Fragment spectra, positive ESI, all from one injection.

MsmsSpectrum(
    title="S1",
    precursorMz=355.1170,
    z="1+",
    data=[(79.055, 93, "C6H7+"), (103.054, 103, "C8H7+"), (105.070, 387, "C8H9+"), (115.054, 116, "C9H7+"), (131.049, 74, "C9H7O+"), (133.065, 269, "C9H9O+"), (135.044, 63, "C8H7O2+"), (145.065, 198, "C10H9O+"), (147.044, 78, "C9H7O2+"), (161.060, 99, "C10H9O2+"), (163.039, 243, "C9H7O3+"), (167.070, 157, "C9H11O3+"), (173.060, 191, "C11H9O2+"), (178.062, 81), (179.070, 123, "C10H11O3+"), (181.049, 145, "C9H9O4+"), (187.039, 143, "C11H7O3+"), (193.086, 365, "C11H13O3+"), (194.094, 999, "C11H14O3+•"), (201.054, 388, "C12H9O3+"), (280.072, 85), (355.117, 376, "precursor")]
)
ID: C20H19O6+; most likely C20H18O6 as [M+H]+. No structure assigned. Confidence 0.92. Energy setting: 27.5.

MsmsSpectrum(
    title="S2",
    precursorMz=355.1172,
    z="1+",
    data=[(79.055, 93, "C6H7+"), (91.054, 68, "C7H7+"), (103.054, 106, "C8H7+"), (105.070, 403, "C8H9+"), (115.054, 116, "C9H7+"), (119.049, 66, "C8H7O+"), (131.049, 65, "C9H7O+"), (133.065, 248, "C9H9O+"), (135.044, 70, "C8H7O2+"), (147.044, 98, "C9H7O2+"), (161.060, 99, "C10H9O2+"), (163.039, 260, "C9H7O3+"), (167.070, 134, "C9H11O3+"), (179.070, 96, "C10H11O3+"), (181.049, 84, "C9H9O4+"), (187.039, 106, "C11H7O3+"), (193.086, 323, "C11H13O3+"), (194.094, 999, "C11H14O3+•"), (201.054, 204, "C12H9O3+"), (276.077, 76), (337.106, 140, "C20H17O5+"), (355.117, 163, "precursor")]
)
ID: C20H19O6+; most likely C20H18O6 as [M+H]+. No structure assigned. Confidence 0.92. Energy setting: 27.5.

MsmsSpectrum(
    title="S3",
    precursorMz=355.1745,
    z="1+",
    data=[(55.019, 184, "C3H3O+"), (57.071, 658, "C4H9+"), (67.055, 388, "C5H7+"), (69.071, 197, "C5H9+"), (71.086, 999, "C5H11+"), (79.055, 158, "C6H7+"), (81.070, 568, "C6H9+"), (83.050, 196, "C5H7O+"), (85.102, 520, "C6H13+"), (93.034, 137, "C6H5O+"), (95.086, 739, "C7H11+"), (111.008, 172, "C5H3O3+"), (137.023, 185, "C7H5O3+"), (139.039, 419, "C7H7O3+"), (155.034, 195, "C7H7O4+"), (155.143, 793, "C10H19O+"), (163.039, 270, "C9H7O3+"), (183.028, 174, "C8H7O5+"), (185.045, 164, "C8H9O5+"), (293.174, 247), (337.164, 244, "C18H25O6+"), (355.176, 171, "precursor")]
)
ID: Composition C18H27O7+; not identified further. Confidence 0.97. Energy setting: 27.5.

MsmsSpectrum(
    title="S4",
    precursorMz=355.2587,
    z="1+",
    data=[(57.071, 368, "C4H9+"), (67.055, 115, "C5H7+"), (71.086, 159, "C5H11+"), (81.070, 122, "C6H9+"), (82.066, 310, "C5H8N+"), (84.045, 801, "C4H6NO+"), (85.102, 86, "C6H13+"), (95.086, 196, "C7H11+"), (105.034, 84), (109.101, 100, "C8H13+"), (110.060, 303, "C6H8NO+"), (127.087, 151, "C6H11N2O+"), (128.071, 155, "C6H10NO2+"), (130.050, 193, "C5H8NO3+"), (155.081, 109, "C7H11N2O2+"), (156.065, 999, "C7H10NO3+"), (157.060, 97), (163.039, 123), (173.092, 598, "C7H13N2O3+"), (327.195, 114), (338.232, 159), (355.259, 659, "precursor")]
)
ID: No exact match. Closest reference: a known compound, CCCCCCCCCCCC(=O)NC(CCC(N)=O)C(=O)O ([M+H]+ 329.2435), shifted by +26.0157 (+C2H2). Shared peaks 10, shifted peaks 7. Ion C19H35N2O4+, neutral C19H34N2O4. The link is tentative. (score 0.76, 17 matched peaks). Energy setting: 27.5.

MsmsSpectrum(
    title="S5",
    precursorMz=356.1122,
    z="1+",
    data=[(234.055, 36), (249.078, 55), (251.058, 25), (252.065, 58, "C15H10NO3+"), (262.050, 38), (266.081, 36), (277.073, 99), (279.052, 34), (280.060, 102, "C16H10NO4+"), (290.045, 29), (292.060, 54, "C17H10NO4+"), (294.076, 257, "C17H12NO4+"), (295.080, 20), (305.068, 47), (306.074, 55), (308.055, 518, "C17H10NO5+"), (309.059, 34), (322.071, 46, "C18H12NO5+"), (323.078, 230, "C18H13NO5+•"), (338.102, 999, "C19H16NO5+"), (339.105, 73), (356.112, 108, "precursor")]
)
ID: C19H18NO6+; most likely C19H17NO6 as [M+H]+. No structure assigned. Confidence 0.99. Energy setting: 27.5.

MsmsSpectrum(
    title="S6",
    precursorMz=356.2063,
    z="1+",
    data=[(57.071, 56, "C4H9+"), (67.055, 53, "C5H7+"), (71.086, 56, "C5H11+"), (81.071, 42, "C6H9+"), (82.066, 44, "C5H8N+"), (84.045, 331, "C4H6NO+"), (85.029, 43, "C4H5O2+"), (85.102, 34, "C6H13+"), (95.086, 59, "C7H11+"), (102.055, 46, "C4H8NO2+"), (110.060, 66, "C6H8NO+"), (130.050, 38, "C5H8NO3+"), (138.055, 121, "C7H8NO2+"), (148.076, 40, "C9H10NO+"), (156.065, 41, "C7H10NO3+"), (184.060, 106, "C8H10NO4+"), (202.071, 108, "C8H12NO5+"), (246.185, 44, "C16H24NO+"), (274.180, 41, "C17H24NO2+"), (292.190, 41, "C17H26NO3+"), (338.196, 80, "C18H28NO5+"), (356.206, 999, "precursor")]
)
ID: Composition C18H30NO6+; not identified further. Confidence 0.94. Energy setting: 27.5.

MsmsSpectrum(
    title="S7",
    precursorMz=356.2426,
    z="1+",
    data=[(55.055, 31, "C4H7+"), (57.071, 213, "C4H9+"), (67.055, 58, "C5H7+"), (71.086, 108, "C5H11+"), (81.070, 45, "C6H9+"), (82.066, 108, "C5H8N+"), (83.086, 37, "C6H11+"), (84.045, 231, "C4H6NO+"), (85.029, 41, "C4H5O2+"), (85.102, 52, "C6H13+"), (95.086, 98, "C7H11+"), (109.101, 42, "C8H13+"), (110.060, 80, "C6H8NO+"), (128.071, 82, "C6H10NO2+"), (156.065, 203, "C7H10NO3+"), (174.076, 125, "C7H12NO4+"), (226.216, 113, "C14H28NO+"), (264.233, 50, "C17H30NO+"), (292.228, 25, "C18H30NO2+"), (310.236, 27), (338.231, 37), (356.243, 999, "precursor")]
)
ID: Composition C19H34NO5+; not identified further. Confidence 0.94. Energy setting: 27.5.

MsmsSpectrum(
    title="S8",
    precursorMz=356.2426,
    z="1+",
    data=[(57.071, 47, "C4H9+"), (67.055, 67, "C5H7+"), (71.086, 56, "C5H11+"), (80.050, 21, "C5H6N+"), (81.070, 42, "C6H9+"), (82.066, 57, "C5H8N+"), (84.045, 35, "C4H6NO+"), (85.102, 37, "C6H13+"), (95.050, 59, "C6H7O+"), (95.086, 48, "C7H11+"), (97.029, 21, "C5H5O2+"), (99.044, 36, "C5H7O2+"), (106.065, 24, "C7H8N+"), (120.081, 21, "C8H10N+"), (123.044, 24, "C7H7O2+"), (148.075, 33, "C9H10NO+"), (166.086, 91, "C9H12NO2+"), (184.097, 24, "C9H14NO3+"), (198.185, 221, "C12H24NO+"), (320.222, 48, "C19H30NO3+"), (338.232, 65, "C19H32NO4+"), (356.243, 999, "precursor")]
)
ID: Composition C19H34NO5+; not identified further. Confidence 0.99. Energy setting: 27.5.

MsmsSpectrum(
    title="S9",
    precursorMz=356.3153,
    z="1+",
    data=[(55.055, 180, "C4H7+"), (57.071, 122, "C4H9+"), (67.055, 64, "C5H7+"), (69.071, 188, "C5H9+"), (70.066, 230), (71.086, 102, "C5H11+"), (81.070, 82, "C6H9+"), (83.086, 80, "C6H11+"), (85.102, 60, "C6H13+"), (88.076, 286), (91.055, 170, "C7H7+"), (93.070, 80, "C7H9+"), (95.086, 96, "C7H11+"), (102.092, 74), (105.070, 412, "C8H9+"), (106.086, 142), (121.101, 60, "C9H13+"), (131.085, 58, "C10H11+"), (133.101, 859, "C10H13+"), (285.258, 64, "C21H33+"), (303.268, 999, "C21H35O+"), (338.341, 136)]
)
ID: Composition C21H42NO3+; not identified further. Confidence 0.98. Energy setting: 27.5.

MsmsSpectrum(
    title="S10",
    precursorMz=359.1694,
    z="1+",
    data=[(69.034, 26), (85.029, 93, "C4H5O2+"), (91.055, 26), (93.070, 35), (105.070, 44, "C8H9+"), (107.086, 265, "C8H11+"), (119.086, 43, "C9H11+"), (121.101, 46, "C9H13+"), (133.101, 146, "C10H13+"), (149.096, 36), (151.112, 73, "C10H15O+"), (161.096, 45, "C11H13O+"), (167.106, 115, "C10H15O2+"), (179.106, 138, "C11H15O2+"), (197.117, 999, "C11H17O3+"), (198.120, 30)]
)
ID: C17H27O8+; most likely C17H26O8 as [M+H]+. No structure assigned. Confidence 0.99. Energy setting: 27.5.

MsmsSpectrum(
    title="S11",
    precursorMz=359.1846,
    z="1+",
    data=[(55.055, 56, "C4H7+"), (57.071, 589, "C4H9+"), (67.055, 169, "C5H7+"), (69.071, 110, "C5H9+"), (71.086, 804, "C5H11+"), (81.070, 496, "C6H9+"), (85.102, 394, "C6H13+"), (95.086, 564, "C7H11+"), (103.054, 54, "C8H7+"), (115.054, 35), (131.049, 792, "C9H7O+"), (137.132, 62, "C10H17+"), (149.060, 59, "C9H9O2+"), (155.143, 321, "C10H19O+"), (157.065, 36), (159.044, 941, "C10H7O2+"), (163.039, 456, "C9H7O3+"), (177.054, 999, "C10H9O3+"), (178.058, 37), (187.038, 114, "C11H7O3+"), (205.049, 325, "C11H9O4+"), (359.185, 107, "precursor")]
)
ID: Composition C21H27O5+; not identified further. Confidence 0.98. Energy setting: 27.5.

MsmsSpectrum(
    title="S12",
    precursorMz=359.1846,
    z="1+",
    data=[(55.055, 61, "C4H7+"), (57.071, 521, "C4H9+"), (67.055, 215, "C5H7+"), (69.071, 91, "C5H9+"), (69.930, 75), (71.086, 702, "C5H11+"), (81.070, 478, "C6H9+"), (85.102, 370, "C6H13+"), (95.086, 559, "C7H11+"), (103.054, 70, "C8H7+"), (105.034, 43, "C7H5O+"), (121.065, 39), (131.049, 714, "C9H7O+"), (137.132, 62, "C10H17+"), (149.060, 56, "C9H9O2+"), (155.143, 290, "C10H19O+"), (159.044, 910, "C10H7O2+"), (163.039, 468, "C9H7O3+"), (177.054, 999, "C10H9O3+"), (187.039, 95, "C11H7O3+"), (205.049, 311, "C11H9O4+"), (359.183, 99, "precursor")]
)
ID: Composition C21H27O5+; not identified further. Confidence 0.98. Energy setting: 27.5.

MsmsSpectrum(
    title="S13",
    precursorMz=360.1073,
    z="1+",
    data=[(268.060, 39), (269.068, 399, "C15H11NO4+•"), (284.091, 999, "C16H14NO4+"), (285.094, 57), (360.107, 156, "precursor")]
)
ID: C18H18NO7+; most likely C18H17NO7 as [M+H]+. No structure assigned. Confidence 0.93. Energy setting: 27.5.

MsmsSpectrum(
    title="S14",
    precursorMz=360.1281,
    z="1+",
    data=[(57.034, 61, "C3H5O+"), (61.029, 98, "C2H5O2+"), (69.034, 218, "C4H5O+"), (73.029, 57, "C3H5O2+"), (81.034, 94, "C5H5O+"), (85.029, 986, "C4H5O2+"), (86.097, 84), (91.039, 43, "C3H7O3+"), (97.029, 273, "C5H5O2+"), (105.070, 111, "C8H9+"), (109.029, 62, "C6H5O2+"), (111.044, 238, "C6H7O2+"), (122.097, 105), (127.039, 302, "C6H7O3+"), (135.044, 323, "C8H7O2+"), (139.039, 600, "C7H7O3+"), (145.049, 419, "C6H9O4+"), (163.039, 291, "C9H7O3+"), (163.060, 77, "C6H11O5+"), (180.086, 160, "C6H14NO5+"), (181.049, 999, "C9H9O4+"), (198.076, 76, "C9H12NO4+")]
)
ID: Composition C15H22NO9+; not identified further. Confidence 1.00. Energy setting: 27.5.

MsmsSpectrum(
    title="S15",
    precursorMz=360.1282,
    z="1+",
    data=[(85.029, 48, "C4H5O2+"), (105.034, 52, "C7H5O+"), (121.029, 27), (133.029, 26), (135.044, 24), (149.023, 999, "C8H5O3+"), (163.039, 704, "C9H7O3+"), (181.049, 377, "C9H9O4+")]
)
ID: C15H22NO9+; most likely C15H18O9 as [M+NH4]+. No structure assigned. Class: Organooxygen compounds. Confidence 1.00. Energy setting: 27.5.
Chance of each structure for C15H18O9 [M+NH4]+: 0.15 COC(=O)c1ccccc1C(=O)OC1OC(CO)C(O)C(O)C1O (in silico); 0.85 none of these

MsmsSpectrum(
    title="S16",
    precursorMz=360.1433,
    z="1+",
    data=[(85.029, 40, "C4H5O2+"), (86.097, 49, "C5H12N+"), (105.033, 41, "C7H5O+"), (165.069, 60, "C13H9+"), (173.117, 41, "C9H17O3+"), (193.064, 62), (201.054, 41, "C12H9O3+"), (211.075, 185, "C14H11O2+"), (226.062, 39), (227.070, 53, "C14H11O3+"), (239.070, 355, "C15H11O3+"), (257.080, 54, "C15H13O4+"), (259.060, 115, "C14H11O5+"), (267.065, 196, "C16H11O4+"), (285.075, 54, "C16H13O5+"), (299.091, 621, "C17H15O5+"), (300.093, 39), (301.070, 41, "C16H13O6+"), (310.106, 39), (329.103, 86, "C18H17O6+"), (342.133, 314, "C19H20NO5+"), (360.143, 999, "precursor")]
)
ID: C19H22NO6+; most likely C19H21NO6 as [M+H]+. No structure assigned. Confidence 0.96. Energy setting: 27.5.

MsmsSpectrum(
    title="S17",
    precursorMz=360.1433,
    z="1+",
    data=[(85.029, 40, "C4H5O2+"), (86.097, 49, "C5H12N+"), (105.033, 41, "C7H5O+"), (165.069, 60, "C13H9+"), (173.117, 41, "C9H17O3+"), (193.064, 62), (201.054, 41, "C12H9O3+"), (211.075, 185, "C14H11O2+"), (226.062, 39), (227.070, 53, "C14H11O3+"), (239.070, 355, "C15H11O3+"), (257.080, 54, "C15H13O4+"), (259.060, 115, "C14H11O5+"), (267.065, 196, "C16H11O4+"), (285.075, 54, "C16H13O5+"), (299.091, 621, "C17H15O5+"), (300.093, 39), (301.070, 41, "C16H13O6+"), (310.106, 39), (329.103, 86, "C18H17O6+"), (342.133, 314, "C19H20NO5+"), (360.143, 999, "precursor")]
)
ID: C19H22NO6+; most likely C19H21NO6 as [M+H]+. No structure assigned. Confidence 0.96. Energy setting: 27.5.

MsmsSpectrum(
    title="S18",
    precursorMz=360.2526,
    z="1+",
    data=[(57.071, 93, "C4H9+"), (67.055, 33, "C5H7+"), (69.071, 29, "C5H9+"), (71.086, 119, "C5H11+"), (72.081, 40, "C4H10N+"), (81.070, 72, "C6H9+"), (85.102, 59, "C6H13+"), (91.055, 80, "C7H7+"), (95.086, 89, "C7H11+"), (96.045, 31, "C5H6NO+"), (103.055, 37, "C8H7+"), (105.070, 86, "C8H9+"), (120.081, 85, "C8H10N+"), (121.065, 99, "C8H9O+"), (129.070, 61, "C10H9+"), (144.081, 35, "C10H10N+"), (146.096, 166, "C10H12N+"), (206.117, 220, "C12H16NO2+"), (208.170, 35, "C13H22NO+"), (282.221, 37, "C20H28N+"), (300.232, 276, "C20H30NO+"), (360.253, 999, "precursor")]
)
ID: Composition C22H34NO3+; not identified further. Class: Carboxylic acids and derivatives. Confidence 0.94. Energy setting: 27.5.

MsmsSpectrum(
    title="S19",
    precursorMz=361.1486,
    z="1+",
    data=[(69.034, 22, "C4H5O+"), (79.055, 78, "C6H7+"), (81.070, 20, "C6H9+"), (85.029, 48, "C4H5O2+"), (86.097, 20), (91.055, 53, "C7H7+"), (93.070, 134, "C7H9+"), (95.050, 31, "C6H7O+"), (97.029, 20, "C5H5O2+"), (116.071, 20), (121.065, 182, "C8H9O+"), (123.080, 85), (139.075, 161, "C8H11O2+"), (147.044, 38, "C9H7O2+"), (149.059, 59, "C9H9O2+"), (167.070, 999, "C9H11O3+"), (168.073, 24), (185.081, 25, "C9H13O4+"), (199.096, 321, "C10H15O4+"), (215.052, 26)]
)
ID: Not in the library, but it fragments like a known compound (COC(=O)C1=COC(OC2OC(CO)C(O)C(O)C2O)C2C(C)CC(=O)C12O) offset by -43.9898 = -CO2. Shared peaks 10, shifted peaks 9. Likely C16H24O9, observed as [M+H]+. Treat the relationship as a lead only. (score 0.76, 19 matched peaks). Energy setting: 27.5.

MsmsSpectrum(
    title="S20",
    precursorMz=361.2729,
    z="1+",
    data=[(57.071, 406, "C4H9+"), (67.055, 326, "C5H7+"), (69.071, 133, "C5H9+"), (71.013, 217, "C3H3O2+"), (71.086, 492, "C5H11+"), (79.055, 99, "C6H7+"), (81.070, 660, "C6H9+"), (85.102, 272, "C6H13+"), (93.070, 137, "C7H9+"), (95.086, 461, "C7H11+"), (105.070, 91, "C8H9+"), (109.101, 133, "C8H13+"), (119.086, 84, "C9H11+"), (121.101, 158, "C9H13+"), (123.117, 107, "C9H15+"), (137.132, 156, "C10H17+"), (155.143, 414, "C10H19O+"), (189.127, 106, "C13H17O+"), (207.138, 466, "C13H19O2+"), (225.148, 558, "C13H21O3+"), (343.262, 348, "C23H35O2+"), (361.272, 999, "precursor")]
)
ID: Composition C23H37O3+; not identified further. Confidence 0.98. Energy setting: 27.5.

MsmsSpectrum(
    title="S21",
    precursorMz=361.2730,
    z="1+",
    data=[(55.055, 235, "C4H7+"), (57.071, 775, "C4H9+"), (67.055, 564, "C5H7+"), (69.071, 376, "C5H9+"), (71.013, 223, "C3H3O2+"), (71.086, 787, "C5H11+"), (79.055, 259, "C6H7+"), (81.070, 999, "C6H9+"), (85.102, 388, "C6H13+"), (95.050, 329, "C6H7O+"), (95.086, 705, "C7H11+"), (109.029, 270, "C6H5O2+"), (121.101, 235, "C9H13+"), (123.044, 388, "C7H7O2+"), (155.143, 517, "C10H19O+"), (207.138, 576, "C13H19O2+"), (207.174, 282, "C14H23O+"), (225.148, 693, "C13H21O3+"), (235.169, 259, "C15H23O2+"), (249.185, 341, "C16H25O2+"), (343.263, 470, "C23H35O2+"), (361.273, 952, "precursor")]
)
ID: Composition C23H37O3+; not identified further. Confidence 0.98. Energy setting: 27.5.

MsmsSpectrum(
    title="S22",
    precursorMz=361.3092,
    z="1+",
    data=[(55.055, 16, "C4H7+"), (57.071, 41, "C4H9+"), (67.055, 28, "C5H7+"), (69.071, 23, "C5H9+"), (71.086, 26, "C5H11+"), (79.055, 12, "C6H7+"), (81.034, 15, "C5H5O+"), (81.070, 27, "C6H9+"), (85.102, 10, "C6H13+"), (91.055, 14, "C7H7+"), (93.070, 10, "C7H9+"), (95.049, 32, "C6H7O+"), (95.086, 21, "C7H11+"), (105.070, 16, "C8H9+"), (109.028, 25, "C6H5O2+"), (123.044, 27, "C7H7O2+"), (129.018, 18), (185.081, 12), (207.174, 24, "C14H23O+"), (235.169, 19, "C15H23O2+"), (249.185, 25, "C16H25O2+"), (361.309, 999, "precursor")]
)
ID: Composition C24H41O2+; not identified further. Confidence 0.99. Energy setting: 27.5.

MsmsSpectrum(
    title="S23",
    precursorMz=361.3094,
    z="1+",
    data=[(55.055, 11, "C4H7+"), (57.071, 39, "C4H9+"), (67.055, 22, "C5H7+"), (69.071, 20, "C5H9+"), (71.086, 28, "C5H11+"), (79.055, 15, "C6H7+"), (81.034, 10, "C5H5O+"), (81.070, 22, "C6H9+"), (85.102, 11, "C6H13+"), (91.055, 10, "C7H7+"), (95.049, 26, "C6H7O+"), (95.086, 19, "C7H11+"), (105.070, 78, "C8H9+"), (106.073, 34), (109.029, 24, "C6H5O2+"), (122.096, 21), (123.044, 22, "C7H7O2+"), (123.100, 10), (207.174, 21, "C14H23O+"), (235.169, 24, "C15H23O2+"), (249.185, 25, "C16H25O2+"), (361.309, 999, "precursor")]
)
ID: Composition C24H41O2+; not identified further. Confidence 0.98. Energy setting: 27.5.

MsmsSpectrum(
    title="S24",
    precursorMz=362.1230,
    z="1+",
    data=[(85.029, 79, "C4H5O2+"), (86.097, 61, "C5H12N+"), (98.984, 137), (239.070, 51, "C15H11O3+"), (255.065, 66, "C15H11O4+"), (256.097, 50, "C15H14NO3+"), (267.064, 56, "C16H11O4+"), (269.081, 158, "C16H13O4+"), (283.084, 81, "C16H13NO4+•"), (284.092, 69, "C16H14NO4+"), (285.075, 132, "C16H13O5+"), (295.060, 41, "C17H11O5+"), (298.107, 84, "C17H16NO4+"), (299.090, 61), (300.063, 242, "C16H12O6+•"), (302.102, 68, "C16H16NO5+"), (312.088, 70, "C17H14NO5+"), (315.086, 185, "C17H15O6+"), (316.118, 158, "C17H18NO5+"), (327.085, 88), (344.112, 184, "C18H18NO6+"), (362.123, 999, "precursor")]
)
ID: C18H20NO7+; most likely C18H19NO7 as [M+H]+. No structure assigned. Confidence 0.84. Energy setting: 27.5.

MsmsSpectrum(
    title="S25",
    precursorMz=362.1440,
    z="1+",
    data=[(69.034, 55, "C4H5O+"), (70.066, 22), (85.029, 145, "C4H5O2+"), (86.097, 48, "C5H12N+"), (94.066, 37), (97.029, 44, "C5H5O2+"), (108.081, 42, "C7H10N+"), (110.060, 34), (122.060, 149, "C7H8NO+"), (123.044, 37), (136.076, 141, "C8H10NO+"), (140.070, 205, "C7H10NO2+"), (154.086, 142, "C8H12NO2+"), (163.039, 64, "C9H7O3+"), (164.070, 37), (165.055, 26), (182.081, 169, "C9H12NO3+"), (200.091, 999, "C9H14NO4+"), (201.095, 34), (201.124, 23), (302.102, 28), (344.149, 73)]
)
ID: Composition C15H24NO9+; not identified further. Confidence 0.99. Energy setting: 27.5.

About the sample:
Species named by the depositors: Houttuynia cordata
Acquired on: Q Exactive
Title: Reference metabolome of Houttuynia cordata, several tissues, redundant spectra removed
